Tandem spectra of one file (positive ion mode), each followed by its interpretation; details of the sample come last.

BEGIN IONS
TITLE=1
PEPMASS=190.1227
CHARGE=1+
190.123 100 precursor
172.112 22 C12H14N+ (H2O lost)
173.120 18 C12H15N+•
148.112 15 C10H14N+ (C2H2O lost)
158.097 15 C11H12N+ (CH4O lost)
148.076 6 C9H10NO+ (C3H6 lost)
133.089 3
120.081 3 C8H10N+ (C4H6O lost)
147.104 2
134.097 2 C9H12N+ (C3H4O lost)
146.096 2 C10H12N+ (C2H4O lost)
69.034 2 C4H5O+ (C8H11N lost)
176.229 1
END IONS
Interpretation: Composition C12H16NO+; not identified further. Estimated probability 0.99. Elutes at 203 s.

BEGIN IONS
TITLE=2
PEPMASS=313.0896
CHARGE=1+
313.089 100 precursor
159.065 32 C7H11O4+ (C5H7NaO4 lost)
155.031 28 C5H8NaO4+ (C7H10O4 lost)
181.047 18 C7H10NaO4+ (C5H8O4 lost)
99.044 6 C5H7O2+
189.895 5
290.889 4
69.014 3
71.105 3
END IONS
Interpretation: C12H18NaO8+; most likely C12H18O8 as [M+Na]+. No structure assigned. Estimated probability 0.98. Elutes at 215 s.
Ranked candidates for C12H18O8 [M+Na]+: COC(=O)CCC(=O)OCCOC(=O)CCC(=O)OC 0.17; 2-(2-acetyloxypropanoyloxy)ethyl 2-acetyloxypropanoate, CC(=O)OC(C)C(=O)OCCOC(=O)C(C)OC(C)=O 0.11; 2,3-diacetyloxypropyl 2-acetyloxypropanoate, CC(=O)OCC(COC(=O)C(C)OC(C)=O)OC(C)=O 0.10; 2-(3-acetyloxypropanoyloxy)ethyl 3-acetyloxypropanoate, CC(=O)OCCC(=O)OCCOC(=O)CCOC(C)=O 0.09; not listed 0.53

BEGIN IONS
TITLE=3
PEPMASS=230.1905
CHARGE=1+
230.190 100 precursor
157.101 26 C12H13+ (C4H11N lost)
171.117 17 C13H15+ (C3H9N lost)
213.164 9 C16H21+ (NH3 lost)
145.102 6 C11H13+ (C5H11N lost)
143.085 4 C11H11+ (C5H13N lost)
131.086 4 C10H11+ (C6H13N lost)
128.049 3
84.080 3 C5H10N+ (C11H14 lost)
END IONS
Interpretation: Composition C16H24N+; not identified further. Estimated probability 0.99. Elutes at 230 s.

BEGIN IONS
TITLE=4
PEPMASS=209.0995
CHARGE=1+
209.099 100 precursor
163.057 24 C10H11S+ (C2H6O lost)
192.097 15 C12H16S+•
150.065 5
135.027 4 C8H7S+ (C4H10O lost)
123.081 4 C8H11O+ (C4H6S lost)
162.049 4 C10H10S+•
191.089 4 C12H15S+ (H2O lost)
158.109 3 C12H14+•
57.070 3 C4H9+ (C8H8OS lost)
121.101 3 C9H13+ (C3H4OS lost)
176.066 3 C11H12S+•
95.086 3 C7H11+ (C5H6OS lost)
151.112 3 C10H15O+ (C2H2S lost)
149.059 3
149.043 3 C9H9S+ (C3H8O lost)
107.086 3 C8H11+ (C4H6OS lost)
173.134 3
END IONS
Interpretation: Composition C12H17OS+; not identified further. Estimated probability 0.99. Elutes at 251 s.

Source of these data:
Source given for the study: environmental samples
Acquired on: Q Exactive
Preparation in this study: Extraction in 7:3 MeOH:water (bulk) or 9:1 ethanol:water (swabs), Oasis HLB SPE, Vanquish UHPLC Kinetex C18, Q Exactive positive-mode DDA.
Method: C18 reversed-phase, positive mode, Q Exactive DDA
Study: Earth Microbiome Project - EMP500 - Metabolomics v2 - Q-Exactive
